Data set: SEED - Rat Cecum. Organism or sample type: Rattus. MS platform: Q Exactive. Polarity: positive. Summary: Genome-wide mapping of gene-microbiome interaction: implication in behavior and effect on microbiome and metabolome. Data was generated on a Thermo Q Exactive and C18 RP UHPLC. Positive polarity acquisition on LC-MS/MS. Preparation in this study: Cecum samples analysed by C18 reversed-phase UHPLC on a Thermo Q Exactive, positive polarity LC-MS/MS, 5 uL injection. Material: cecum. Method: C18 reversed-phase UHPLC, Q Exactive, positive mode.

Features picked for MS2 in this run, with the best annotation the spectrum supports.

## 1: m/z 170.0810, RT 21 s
{56.9653, 1}, {70.0655, 4} <C4H8N+>, {72.0446, 4} <C3H6NO+ (loss of C5H6O2)>, {72.0810, 8} <C4H10N+ (loss of C4H2O3)>, {82.0653, 1} <C5H8N+ (loss of C3H4O3)>, {84.0443, 3} <C4H6NO+ (loss of C4H6O2)>, {84.0809, 3} <C5H10N+ (loss of C3H2O3)>, {88.9683, 1}, {89.0710, 5}, {96.0443, 6} <C5H6NO+ (loss of C3H6O2)>, {96.0683, 1}, {97.0283, 1} <C5H5O2+ (loss of C3H7NO)>, {100.0756, 10} <C5H10NO+ (loss of C3H2O2)>, {108.0444, 9} <C6H6NO+ (loss of C2H6O2)>, {109.0758, 3}, {110.0600, 3} <C6H8NO+ (loss of C2H4O2)>, {110.0713, 2}, {113.9635, 1}, {115.0157, 1}, {124.0390, 1} <C6H6NO2+ (loss of C2H6O)>, {124.0758, 2} <C7H10NO+ (loss of CH2O2)>, {124.0868, 5}, {125.0710, 3}, {126.0548, 20} <C6H8NO2+ (loss of C2H4O)>, {127.0580, 1}, {127.0869, 1}, {128.0699, 1} <C6H10NO2+ (loss of C2H2O)>, {128.9504, 8}, {128.9855, 1}, {130.0502, 3} <C5H8NO3+ (loss of C3H4)>, {146.9611, 5}, {146.9956, 3}, {152.0704, 13} <C8H10NO2+ (loss of H2O)>, {152.0819, 11}, {153.0746, 1}, {170.0809, 100} <C8H12NO3+ precursor>
What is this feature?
Ion formula C8H12NO3+; adduct and structure open. Estimated probability 0.99.

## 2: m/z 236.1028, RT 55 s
{84.9651, 7}, {105.0698, 36} <C8H9+>, {137.1071, 28} <C8H13N2+ (loss of C3HNO3)>, {150.0661, 7} <C7H8N3O+ (loss of C4H6O2)>, {175.0861, 7} <C10H11N2O+ (loss of CH3NO2)>, {176.0707, 30} <C10H10NO2+ (loss of CH4N2O)>, {218.0928, 75} <C11H12N3O2+ (loss of H2O)>, {236.1026, 100} <C11H14N3O3+ precursor>
Which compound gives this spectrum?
Likely formula C11H13N3O3 ([M+H]+, ion C11H14N3O3+). Estimated probability 0.85.

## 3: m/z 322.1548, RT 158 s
{54.9565, 3}, {69.0198, 4}, {70.0649, 4} <C4H8N+>, {84.0807, 36} <C5H10N+>, {101.0599, 4} <C5H9O2+>, {101.0916, 4}, {113.0890, 4}, {176.0702, 16} <C10H10NO2+>, {222.1023, 61} <C14H12N3+>, {277.1557, 4}, {322.1543, 100} <C19H20N3O2+ precursor>
What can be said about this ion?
Level 4: C19H19N3O2 | [M+H]+.

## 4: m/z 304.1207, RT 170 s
{81.0697, 7} <C6H9+>, {85.0107, 32} <C4H5S+>, {92.1212, 5}, {93.0698, 30} <C7H9+>, {95.0855, 10} <C7H11+>, {100.0210, 9} <C4H6NS+>, {122.0962, 6} <C8H12N+>, {127.0574, 12} <C7H11S+>, {146.0265, 51} <C5H8NO2S+>, {151.0577, 8} <C9H11S+>, {158.0270, 23} <C6H8NO2S+>, {164.1063, 8} <C10H14NO+>, {181.0882, 5} <C7H17O3S+>, {182.1177, 8} <C10H16NO2+>, {197.0627, 6} <C10H13O2S+>, {199.0790, 22} <C10H15O2S+>, {204.0311, 6}, {216.0324, 9} <C8H10NO4S+ (loss of C5H12O)>, {226.0893, 38} <C11H16NO2S+ (loss of C2H6O3)>, {240.1042, 8} <C12H18NO2S+ (loss of CH2O2 + H2O)>, {258.1159, 9} <C12H20NO3S+ (loss of CH2O2)>, {268.0999, 7} <C13H18NO3S+ (loss of 2 H2O)>, {286.1099, 52} <C13H20NO4S+ (loss of H2O)>, {304.1199, 100} <C13H22NO5S+ precursor>
Best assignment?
Ion formula C13H22NO5S+; adduct and structure open. Class: Carboxylic acids and derivatives. Estimated probability 0.98.

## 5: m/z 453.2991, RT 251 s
{81.0701, 17} <C6H9+>, {93.0699, 15} <C7H9+>, {95.0853, 23} <C7H11+>, {105.0696, 20} <C8H9+>, {107.0852, 23} <C8H11+>, {111.0799, 15} <C7H11O+>, {119.0853, 38} <C9H11+>, {121.1006, 16} <C9H13+>, {131.0852, 19} <C10H11+>, {133.1008, 34} <C10H13+>, {135.1163, 10} <C10H15+>, {143.0853, 8} <C11H11+>, {145.1010, 26} <C11H13+>, {147.1170, 18} <C11H15+>, {157.1015, 27} <C12H13+>, {159.1167, 55} <C12H15+>, {161.0962, 38} <C11H13O+>, {161.1322, 100} <C12H17+>, {171.1162, 16} <C13H15+>, {173.1328, 40} <C13H17+>, {175.1115, 15} <C12H15O+>, {175.1477, 15} <C13H19+>, {183.1168, 16} <C14H15+>, {185.1319, 20} <C14H17+>, {187.1116, 17} <C13H15O+>, {187.1481, 30} <C14H19+>, {189.1275, 17} <C13H17O+>, {189.1639, 8} <C14H21+>, {199.1487, 8} <C15H19+>, {201.1270, 19} <C14H17O+>, {201.1636, 8} <C15H21+>, {203.1425, 8} <C14H19O+>, {205.1228, 15} <C13H17O2+>, {215.1428, 9} <C15H19O+>, {229.1588, 24} <C16H21O+>, {453.3019, 41} <C29H41O4+ precursor>
Annotation?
Ion formula C29H41O4+; adduct and structure open. Estimated probability 0.92.

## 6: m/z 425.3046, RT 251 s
{75.0262, 8}, {81.0700, 30} <C6H9+>, {93.0696, 12} <C7H9+>, {95.0854, 44} <C7H11+>, {105.0696, 29} <C8H9+>, {107.0850, 15} <C8H11+>, {109.0649, 7}, {109.1010, 15} <C8H13+>, {116.1212, 6}, {117.0701, 8} <C9H9+>, {119.0853, 40} <C9H11+>, {121.1009, 27} <C9H13+>, {131.0853, 14} <C10H11+>, {133.1008, 40} <C10H13+>, {143.0857, 12} <C11H11+>, {145.1006, 29} <C11H13+>, {147.1166, 33} <C11H15+>, {157.1010, 30} <C12H13+>, {159.1163, 68} <C12H15+>, {161.1325, 45} <C12H17+>, {163.1483, 11} <C12H19+>, {171.1166, 11} <C13H15+>, {173.1323, 100} <C13H17+>, {175.1482, 30} <C13H19+>, {177.1270, 12} <C12H17O+>, {185.1318, 9} <C14H17+>, {187.1333, 7}, {187.1473, 54} <C14H19+>, {189.1627, 13} <C14H21+>, {201.1625, 11}, {203.1795, 7} <C15H23+>, {211.1463, 7}, {213.1633, 6} <C16H21+>, {245.8696, 7}, {379.7083, 7}, {425.3046, 72} <C28H41O3+ precursor>
Annotation?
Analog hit: 3-Hydroxy-11-ursen-28,13-olide | CC1CCC23CCC4(C)C5(C)CCC6C(C)(C)C(O)CCC6(C)C5C=CC4(OC2=O)C3C1C | [M+H]+ | delta -30.0470 | -C2H6. So [M+H]+ of C28H40O3. The formula is firmer than the structure.

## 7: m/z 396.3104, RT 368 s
{96.0442, 100} <C5H6NO+>, {107.0850, 13} <C8H11+>, {109.1005, 8} <C8H13+>, {163.1482, 11} <C12H19+>, {187.1470, 8} <C14H19+>, {366.4375, 8}, {396.3082, 58} <C23H42NO4+ precursor>
What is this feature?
Tentative composition C23H42NO4+. Estimated probability 0.86.
